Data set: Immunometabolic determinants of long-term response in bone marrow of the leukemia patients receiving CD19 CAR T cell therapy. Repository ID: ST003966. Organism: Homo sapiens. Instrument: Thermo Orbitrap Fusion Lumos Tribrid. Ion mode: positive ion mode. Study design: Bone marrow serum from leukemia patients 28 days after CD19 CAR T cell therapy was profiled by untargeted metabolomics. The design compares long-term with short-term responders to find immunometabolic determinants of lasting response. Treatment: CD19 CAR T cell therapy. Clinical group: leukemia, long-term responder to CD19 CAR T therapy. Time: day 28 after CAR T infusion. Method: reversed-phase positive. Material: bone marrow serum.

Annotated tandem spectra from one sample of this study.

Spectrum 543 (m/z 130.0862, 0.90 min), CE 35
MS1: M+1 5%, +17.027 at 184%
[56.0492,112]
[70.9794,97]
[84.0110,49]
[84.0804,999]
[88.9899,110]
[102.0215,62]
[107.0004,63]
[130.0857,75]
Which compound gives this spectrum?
Likely formula C6H11NO2 ([M+H]+, ion C6H12NO2+). Class: Carboxylic acids and derivatives. (p = 0.95).
Annotated peaks: 130.0857: C6H12NO2+ precursor | 84.0804: C5H10N+ loss of CH2O2 | 56.0492: C3H6N+ loss of C3H6O2
Structure candidates for C6H11NO2 [M+H]+, most likely first: Pipecolic acid, O=C(O)C1CCCCN1: 0.12 | cycloleucine, NC1(C(=O)O)CCCC1: 0.05 | 2-iminohexanoic acid, CCCCC(=N)C(=O)O: 0.03 | not listed: 0.80

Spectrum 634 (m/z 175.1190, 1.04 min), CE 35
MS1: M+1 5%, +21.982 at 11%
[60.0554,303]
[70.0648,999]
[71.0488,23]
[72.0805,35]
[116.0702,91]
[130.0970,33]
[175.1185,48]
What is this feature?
Neutral formula C6H14N4O2 ([M+H]+); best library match Arginine, SMILES N=C(N)NCCCC(N)C(=O)O. Belongs to Carboxylic acids and derivatives.
Annotated peaks: 175.1185: C6H15N4O2+ precursor | 130.0970: C5H12N3O+ loss of CH3NO | 116.0702: C5H10NO2+ (piece *CCCC(N)C(=O)O) | 72.0805: C4H10N+ | 71.0488: C4H7O+ | 70.0648: C4H8N+

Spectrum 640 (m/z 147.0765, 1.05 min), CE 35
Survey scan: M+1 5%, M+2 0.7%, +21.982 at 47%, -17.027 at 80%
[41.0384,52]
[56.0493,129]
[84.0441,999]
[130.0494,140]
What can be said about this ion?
[M+H]+, C5H10N2O3, N=C(O)CCC(N)C(=O)O, Glutamine [level 2]. Compound class: Carboxylic acids and derivatives.
Annotated peaks: 130.0494: C5H8NO3+ loss of NH3 | 84.0441: C4H6NO+ loss of CH5NO2 | 56.0493: C3H6N+ loss of C2H5NO3

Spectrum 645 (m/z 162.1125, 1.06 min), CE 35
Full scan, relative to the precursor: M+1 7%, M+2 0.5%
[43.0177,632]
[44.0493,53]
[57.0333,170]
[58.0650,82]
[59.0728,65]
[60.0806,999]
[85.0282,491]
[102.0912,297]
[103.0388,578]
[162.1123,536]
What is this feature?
Composition C7H16NO3+; not identified further. Class: Organonitrogen compounds. (p = 1.00).
Annotated peaks: 162.1123: C7H16NO3+ precursor | 103.0388: C4H7O3+ loss of C3H9N | 102.0912: C5H12NO+ loss of C2H4O2 | 85.0282: C4H5O2+ loss of C3H11NO | 60.0806: C3H10N+ | 58.0650: C3H8N+ | 57.0333: C3H5O+ | 44.0493: C2H6N+ | 43.0177: C2H3O+

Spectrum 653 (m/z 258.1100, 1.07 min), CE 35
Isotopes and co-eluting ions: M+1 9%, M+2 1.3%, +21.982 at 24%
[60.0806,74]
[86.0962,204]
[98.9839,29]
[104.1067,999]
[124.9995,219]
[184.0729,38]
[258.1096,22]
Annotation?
Composition C8H21NO6P+; not identified further. Class: Glycerophospholipids. (p = 1.00).
Annotated peaks: 258.1096: C8H21NO6P+ precursor | 124.9995: C2H6O4P+ | 104.1067: C5H14NO+ | 86.0962: C5H12N+ | 60.0806: C3H10N+

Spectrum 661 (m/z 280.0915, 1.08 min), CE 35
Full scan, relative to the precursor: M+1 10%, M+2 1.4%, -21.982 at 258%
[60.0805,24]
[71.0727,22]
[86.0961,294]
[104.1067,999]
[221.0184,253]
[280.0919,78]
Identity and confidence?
Glycero-3-phosphocholine, C8H20NO6P, [M+Na]+, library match (level 2). SMILES C[N+](C)(C)CCOP(=O)([O-])OCC(O)CO. (Glycerophospholipids).
Annotated peaks: 280.0919: C8H20NNaO6P+ precursor | 221.0184: C5H11NaO6P+ (piece *CCOP(=O)([O-])OCC(O)CO) | 104.1067: C5H14NO+ choline | 86.0961: C5H12N+ | 60.0805: C3H10N+ protonated trimethylamine

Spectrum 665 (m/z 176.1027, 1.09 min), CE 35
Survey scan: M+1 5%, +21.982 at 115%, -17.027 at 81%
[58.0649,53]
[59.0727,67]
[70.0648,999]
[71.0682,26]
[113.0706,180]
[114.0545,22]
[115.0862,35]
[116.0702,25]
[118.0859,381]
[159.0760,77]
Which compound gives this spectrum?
Level 3: C6H13N3O3 | [M+H]+ | Citrulline or isomer | NC(=O)NCCCC(N)C(=O)O. Class: Organic acids and derivatives > Carboxylic acids and derivatives.
Annotated peaks: 159.0760: C6H11N2O3+ loss of NH3 | 116.0702: C5H10NO2+ loss of CH4N2O | 114.0545: C5H8NO2+ loss of CH6N2O | 113.0706: C5H9N2O+ loss of CH5NO2 | 70.0648: C4H8N+

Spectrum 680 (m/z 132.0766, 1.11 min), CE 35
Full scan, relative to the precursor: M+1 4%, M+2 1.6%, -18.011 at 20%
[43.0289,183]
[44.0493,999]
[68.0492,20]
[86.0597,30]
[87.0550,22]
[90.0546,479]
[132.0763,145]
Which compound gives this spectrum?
[M+H]+ of Creatine (C4H9N3O2); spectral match. CN(CC(=O)O)C(=N)N. Belongs to Organic acids and derivatives > Carboxylic acids and derivatives.
Annotated peaks: 132.0763: C4H10N3O2+ precursor | 90.0546: C3H8NO2+ loss of CH2N2 | 87.0550: C3H7N2O+ loss of CH3NO | 44.0493: C2H6N+ loss of C2H4N2O2

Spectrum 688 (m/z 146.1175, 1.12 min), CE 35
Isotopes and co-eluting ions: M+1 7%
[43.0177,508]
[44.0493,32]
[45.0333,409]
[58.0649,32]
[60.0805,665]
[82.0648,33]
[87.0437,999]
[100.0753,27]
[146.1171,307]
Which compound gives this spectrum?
Likely formula C7H16NO2 ([M]+, ion C7H16NO2+). (p = 0.90).
Annotated peaks: 146.1171: C7H16NO2+ precursor | 87.0437: C4H7O2+ loss of C3H9N | 60.0805: C3H10N+ loss of C4H6O2 | 45.0333: C2H5O+ | 43.0177: C2H3O+
Structure candidates for C7H16NO2 [M]+, most likely first: Deoxycarnitine, C[N+](C)(C)CCCC(=O)O: 0.31 | Acetylcholine, CC(=O)OCC[N+](C)(C)C: 0.10 | not listed: 0.59

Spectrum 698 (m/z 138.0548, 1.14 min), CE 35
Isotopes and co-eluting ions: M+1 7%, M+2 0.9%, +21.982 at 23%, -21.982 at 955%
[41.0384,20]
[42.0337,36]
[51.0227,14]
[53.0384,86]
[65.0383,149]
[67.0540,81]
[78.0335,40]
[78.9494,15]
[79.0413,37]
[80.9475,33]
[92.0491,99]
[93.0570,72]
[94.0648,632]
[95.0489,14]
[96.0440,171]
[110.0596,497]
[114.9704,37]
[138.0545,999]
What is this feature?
Composition C7H8NO2+; not identified further. Class: Pyridines and derivatives. (p = 1.00).
Annotated peaks: 138.0545: C7H8NO2+ precursor | 110.0596: C6H8NO+ loss of CO | 96.0440: C5H6NO+ loss of C2H2O | 94.0648: C6H8N+ loss of CO2 | 93.0570: C6H7N+• | 92.0491: C6H6N+ loss of CH2O2 | 78.0335: C5H4N+ loss of C2H4O2 | 67.0540: C5H7+ loss of C2HNO2 | 65.0383: C5H5+ loss of C2H3NO2 | 53.0384: C4H5+ loss of C3H3NO2 | 42.0337: C2H4N+ loss of C5H4O2

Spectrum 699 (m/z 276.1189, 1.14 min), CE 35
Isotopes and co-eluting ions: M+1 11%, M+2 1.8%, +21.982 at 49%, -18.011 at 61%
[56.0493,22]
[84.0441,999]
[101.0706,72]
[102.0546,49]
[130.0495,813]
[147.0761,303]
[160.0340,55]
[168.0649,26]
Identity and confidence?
Composition C10H18N3O6+; not identified further. Class: Carboxylic acids and derivatives. (p = 1.00).
Annotated peaks: 160.0340: C4H6N3O4+ | 147.0761: C5H11N2O3+ | 130.0495: C5H8NO3+ | 102.0546: C4H8NO2+ | 101.0706: C4H9N2O+ | 84.0441: C4H6NO+

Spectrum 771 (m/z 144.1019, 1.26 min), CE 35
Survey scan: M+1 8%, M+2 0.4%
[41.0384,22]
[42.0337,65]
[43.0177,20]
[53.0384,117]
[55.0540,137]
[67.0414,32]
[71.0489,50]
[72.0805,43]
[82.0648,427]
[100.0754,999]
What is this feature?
Composition C7H14NO2+; not identified further. (p = 1.00).
Annotated peaks: 100.0754: C5H10NO+ loss of C2H4O | 82.0648: C5H8N+ loss of C2H6O2 | 72.0805: C4H10N+ loss of C3H4O2 | 71.0489: C4H7O+ loss of C3H7NO | 55.0540: C4H7+ loss of C3H7NO2 | 53.0384: C4H5+ loss of C3H9NO2 | 42.0337: C2H4N+

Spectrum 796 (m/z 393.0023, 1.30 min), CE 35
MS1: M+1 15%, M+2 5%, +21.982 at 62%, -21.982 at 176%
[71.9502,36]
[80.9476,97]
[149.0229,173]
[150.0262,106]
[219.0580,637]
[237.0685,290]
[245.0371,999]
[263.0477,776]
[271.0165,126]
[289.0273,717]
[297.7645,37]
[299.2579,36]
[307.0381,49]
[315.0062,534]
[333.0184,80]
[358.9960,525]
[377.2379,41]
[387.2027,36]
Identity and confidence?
Unassigned.

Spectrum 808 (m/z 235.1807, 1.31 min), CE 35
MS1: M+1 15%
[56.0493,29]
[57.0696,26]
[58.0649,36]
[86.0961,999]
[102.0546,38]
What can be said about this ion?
Likely formula C14H22N2O ([M+H]+, ion C14H23N2O+). Class: Benzene and substituted derivatives. (p = 0.97).
Annotated peaks: 86.0961: C5H12N+

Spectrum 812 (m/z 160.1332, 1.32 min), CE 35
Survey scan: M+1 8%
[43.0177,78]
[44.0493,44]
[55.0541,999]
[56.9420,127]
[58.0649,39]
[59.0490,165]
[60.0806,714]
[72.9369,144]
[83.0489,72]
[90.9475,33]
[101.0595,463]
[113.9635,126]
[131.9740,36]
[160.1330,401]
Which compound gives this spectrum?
Composition C8H18NO2+; not identified further. (p = 1.00).
Annotated peaks: 160.1330: C8H18NO2+ precursor | 101.0595: C5H9O2+ loss of C3H9N | 83.0489: C5H7O+ loss of C3H11NO | 60.0806: C3H10N+ | 59.0490: C3H7O+ | 55.0541: C4H7+ | 44.0493: C2H6N+ | 43.0177: C2H3O+

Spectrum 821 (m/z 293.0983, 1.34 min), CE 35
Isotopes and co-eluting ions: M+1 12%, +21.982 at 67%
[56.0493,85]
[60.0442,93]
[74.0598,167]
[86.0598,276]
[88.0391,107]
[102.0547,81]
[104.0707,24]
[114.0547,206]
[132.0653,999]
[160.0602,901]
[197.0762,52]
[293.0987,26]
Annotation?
C10H16N2O8, seen as [M+H]+. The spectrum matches EDTA, C(C(=O)O)N(CCN(CC(=O)O)CC(=O)O)CC(=O)O (MSI level 2). Compound class: Organic acids and derivatives / Carboxylic acids and derivatives.
Annotated peaks: 293.0987: C10H17N2O8+ precursor | 160.0602: C6H10NO4+ (piece *CCN(CC(=O)O)CC(=O)O) | 132.0653: C5H10NO3+ | 114.0547: C5H8NO2+ | 104.0707: C4H10NO2+ | 102.0547: C4H8NO2+ | 88.0391: C3H6NO2+ | 86.0598: C4H8NO+ | 74.0598: C3H8NO+ | 60.0442: C2H6NO+ | 56.0493: C3H6N+

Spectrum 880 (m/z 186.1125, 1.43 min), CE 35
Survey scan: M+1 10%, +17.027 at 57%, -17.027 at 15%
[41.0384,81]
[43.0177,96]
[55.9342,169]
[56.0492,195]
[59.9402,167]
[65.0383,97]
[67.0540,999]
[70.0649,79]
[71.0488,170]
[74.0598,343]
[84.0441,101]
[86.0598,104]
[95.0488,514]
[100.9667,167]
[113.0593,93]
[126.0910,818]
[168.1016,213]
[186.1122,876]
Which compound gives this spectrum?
Composition C9H16NO3+; not identified further. (p = 1.00).
Annotated peaks: 186.1122: C9H16NO3+ precursor | 168.1016: C9H14NO2+ loss of H2O | 126.0910: C7H12NO+ loss of C2H4O2 | 113.0593: C6H9O2+ loss of C3H7NO | 95.0488: C6H7O+ loss of C3H9NO2 | 86.0598: C4H8NO+ | 84.0441: C4H6NO+ | 74.0598: C3H8NO+ | 71.0488: C4H7O+ | 70.0649: C4H8N+ | 67.0540: C5H7+ | 65.0383: C5H5+ | 56.0492: C3H6N+ | 43.0177: C2H3O+ | 41.0384: C3H5+

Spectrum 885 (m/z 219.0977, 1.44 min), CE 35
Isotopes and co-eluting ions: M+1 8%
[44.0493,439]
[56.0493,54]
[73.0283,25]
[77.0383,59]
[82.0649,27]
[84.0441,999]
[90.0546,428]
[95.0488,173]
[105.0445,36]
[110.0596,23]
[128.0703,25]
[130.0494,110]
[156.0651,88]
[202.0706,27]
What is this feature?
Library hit: Gamma-Glutamylalanine; C8H14N2O5; [M+H]+; CC(NC(=O)CCC(N)C(=O)O)C(=O)O. Belongs to Carboxylic acids and derivatives.
Annotated peaks: 202.0706: C8H12NO5+ loss of NH3 | 156.0651: C7H10NO3+ loss of CH5NO2 | 130.0494: C5H8NO3+ loss of C3H7NO2 | 128.0703: C6H10NO2+ loss of C2H5NO3 | 110.0596: C6H8NO+ | 90.0546: C3H8NO2+ | 84.0441: C4H6NO+ | 82.0649: C5H8N+ | 56.0493: C3H6N+ | 44.0493: C2H6N+

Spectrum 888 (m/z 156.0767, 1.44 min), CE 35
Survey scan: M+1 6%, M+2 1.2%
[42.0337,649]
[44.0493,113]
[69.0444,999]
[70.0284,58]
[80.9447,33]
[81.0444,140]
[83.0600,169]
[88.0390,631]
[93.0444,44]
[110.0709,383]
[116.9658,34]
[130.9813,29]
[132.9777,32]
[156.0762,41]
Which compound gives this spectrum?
Level 3: C6H9N3O2 | [M+H]+ | 3-(1-Pyrazolyl)-alanine or isomer | NC(Cn1cccn1)C(=O)O. (Carboxylic acids and derivatives).
Annotated peaks: 156.0762: C6H10N3O2+ precursor | 110.0709: C5H8N3+ loss of CH2O2 | 88.0390: C3H6NO2+ loss of C3H4N2 | 83.0600: C4H7N2+ loss of C2H3NO2 | 81.0444: C4H5N2+ loss of C2H5NO2 | 70.0284: C3H4NO+ loss of C3H6N2O | 69.0444: C3H5N2+ loss of C3H5NO2

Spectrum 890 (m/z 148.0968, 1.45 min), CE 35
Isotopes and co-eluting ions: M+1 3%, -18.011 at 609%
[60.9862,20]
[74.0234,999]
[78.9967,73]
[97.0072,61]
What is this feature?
Composition C6H14NO3+; not identified further. Class: Carboxylic acids and derivatives. (p = 1.00).
Annotated peaks: 74.0234: C2H4NO2+ loss of C4H10O

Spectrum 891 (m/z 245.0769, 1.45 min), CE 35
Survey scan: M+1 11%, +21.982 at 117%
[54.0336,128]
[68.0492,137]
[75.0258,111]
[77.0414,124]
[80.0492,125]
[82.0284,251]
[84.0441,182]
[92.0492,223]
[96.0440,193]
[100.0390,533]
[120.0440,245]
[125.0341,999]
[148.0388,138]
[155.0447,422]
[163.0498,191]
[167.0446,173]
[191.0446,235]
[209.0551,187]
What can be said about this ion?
[M+H]+ of C9H12N2O6. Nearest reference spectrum Pseudouridine, OCC1OC(c2cnc(O)nc2O)C(O)C1O; the fit is partial, so an isomer is as likely. (Nucleoside and nucleotide analogues).
Annotated peaks: 191.0446: C9H7N2O3+ loss of 3 H2O | 167.0446: C7H7N2O3+ loss of C2H6O3 | 163.0498: C8H7N2O2+ loss of CH6O4 | 155.0447: C6H7N2O3+ loss of C3H6O3 | 148.0388: C8H6NO2+ loss of CH7NO4 | 125.0341: C5H5N2O2+ | 120.0440: C7H6NO+ | 96.0440: C5H6NO+ | 92.0492: C6H6N+ | 84.0441: C4H6NO+ | 82.0284: C4H4NO+ | 80.0492: C5H6N+ | 68.0492: C4H6N+ | 54.0336: C3H4N+

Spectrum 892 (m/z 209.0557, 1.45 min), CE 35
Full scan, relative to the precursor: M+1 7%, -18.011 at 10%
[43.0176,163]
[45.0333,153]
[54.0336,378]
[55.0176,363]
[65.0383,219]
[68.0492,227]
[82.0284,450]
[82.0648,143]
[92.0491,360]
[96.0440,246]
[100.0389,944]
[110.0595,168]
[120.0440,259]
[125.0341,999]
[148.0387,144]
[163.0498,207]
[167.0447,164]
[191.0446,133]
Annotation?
Composition C9H9N2O4+; not identified further. (p = 0.97).
Annotated peaks: 191.0446: C9H7N2O3+ loss of H2O | 167.0447: C7H7N2O3+ loss of C2H2O | 163.0498: C8H7N2O2+ loss of CH2O2 | 148.0387: C8H6NO2+ loss of CH3NO2 | 125.0341: C5H5N2O2+ loss of C4H4O2 | 120.0440: C7H6NO+ loss of C2H3NO3 | 110.0595: C6H8NO+ loss of C3HNO3 | 100.0389: C4H6NO2+ | 96.0440: C5H6NO+ | 92.0491: C6H6N+ | 82.0284: C4H4NO+ | 68.0492: C4H6N+ | 65.0383: C5H5+ | 55.0176: C3H3O+ | 54.0336: C3H4N+ | 45.0333: C2H5O+ | 43.0176: C2H3O+

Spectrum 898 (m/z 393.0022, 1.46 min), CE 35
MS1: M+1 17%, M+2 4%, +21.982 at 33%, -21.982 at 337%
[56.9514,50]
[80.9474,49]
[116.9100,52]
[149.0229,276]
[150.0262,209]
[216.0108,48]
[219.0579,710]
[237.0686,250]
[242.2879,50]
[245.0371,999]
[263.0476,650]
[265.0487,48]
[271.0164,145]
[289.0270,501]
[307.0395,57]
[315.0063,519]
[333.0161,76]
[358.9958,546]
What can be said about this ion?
No confident match or formula.

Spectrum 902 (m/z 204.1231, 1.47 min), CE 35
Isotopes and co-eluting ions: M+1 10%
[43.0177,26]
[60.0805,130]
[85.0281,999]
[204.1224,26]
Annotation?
Composition C9H18NO4+; not identified further. Class: Carboxylic acids and derivatives. (p = 1.00).
Annotated peaks: 204.1224: C9H18NO4+ precursor | 85.0281: C4H5O2+ | 60.0805: C3H10N+

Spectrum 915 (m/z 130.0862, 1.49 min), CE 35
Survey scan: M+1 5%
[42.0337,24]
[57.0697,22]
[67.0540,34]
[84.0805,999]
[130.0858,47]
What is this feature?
Likely formula C6H11NO2 ([M+H]+, ion C6H12NO2+). Class: Carboxylic acids and derivatives. (p = 0.97).
Annotated peaks: 130.0858: C6H12NO2+ precursor | 84.0805: C5H10N+ loss of CH2O2
Structure candidates for C6H11NO2 [M+H]+, most likely first: Pipecolic acid, O=C(O)C1CCCCN1: 0.30 | not listed: 0.70

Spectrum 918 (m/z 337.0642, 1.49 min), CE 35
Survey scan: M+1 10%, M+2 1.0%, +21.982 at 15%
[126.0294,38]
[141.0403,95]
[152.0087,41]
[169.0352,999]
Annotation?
Composition C10H9N8O6+; not identified further. (p = 0.96).
Annotated peaks: 169.0352: C5H5N4O3+ | 141.0403: C4H5N4O2+

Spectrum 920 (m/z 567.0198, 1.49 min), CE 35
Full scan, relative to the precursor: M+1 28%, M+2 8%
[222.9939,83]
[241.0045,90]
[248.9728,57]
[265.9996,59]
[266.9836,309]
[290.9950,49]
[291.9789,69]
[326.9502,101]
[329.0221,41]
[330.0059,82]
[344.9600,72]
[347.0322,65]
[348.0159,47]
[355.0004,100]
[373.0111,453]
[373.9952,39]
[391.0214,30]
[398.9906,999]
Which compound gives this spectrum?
Unknown.

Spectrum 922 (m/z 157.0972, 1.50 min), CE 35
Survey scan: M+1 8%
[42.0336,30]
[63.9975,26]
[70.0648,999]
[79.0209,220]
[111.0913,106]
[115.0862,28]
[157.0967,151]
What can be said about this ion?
Composition C7H13N2O2+; not identified further. (p = 0.99).
Annotated peaks: 157.0967: C7H13N2O2+ precursor | 111.0913: C6H11N2+ loss of CH2O2 | 70.0648: C4H8N+ loss of C3H5NO2

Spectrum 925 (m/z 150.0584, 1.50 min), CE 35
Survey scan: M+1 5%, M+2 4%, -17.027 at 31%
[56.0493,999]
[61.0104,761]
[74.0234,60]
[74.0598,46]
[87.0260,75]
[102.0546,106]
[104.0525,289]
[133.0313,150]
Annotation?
C5H11NO2S, seen as [M+H]+. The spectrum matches Methionine, CSCCC(N)C(=O)O (MSI level 2). Belongs to Organic acids and derivatives / Carboxylic acids and derivatives.
Annotated peaks: 133.0313: C5H9O2S+ loss of NH3 | 104.0525: C4H10NS+ loss of CH2O2 | 102.0546: C4H8NO2+ loss of CH4S | 87.0260: C4H7S+ loss of CH5NO2 | 74.0598: C3H8NO+ loss of C2H4OS | 74.0234: C2H4NO2+ loss of C3H8S | 61.0104: C2H5S+ loss of C3H7NO2 | 56.0493: C3H6N+ loss of C2H6O2S
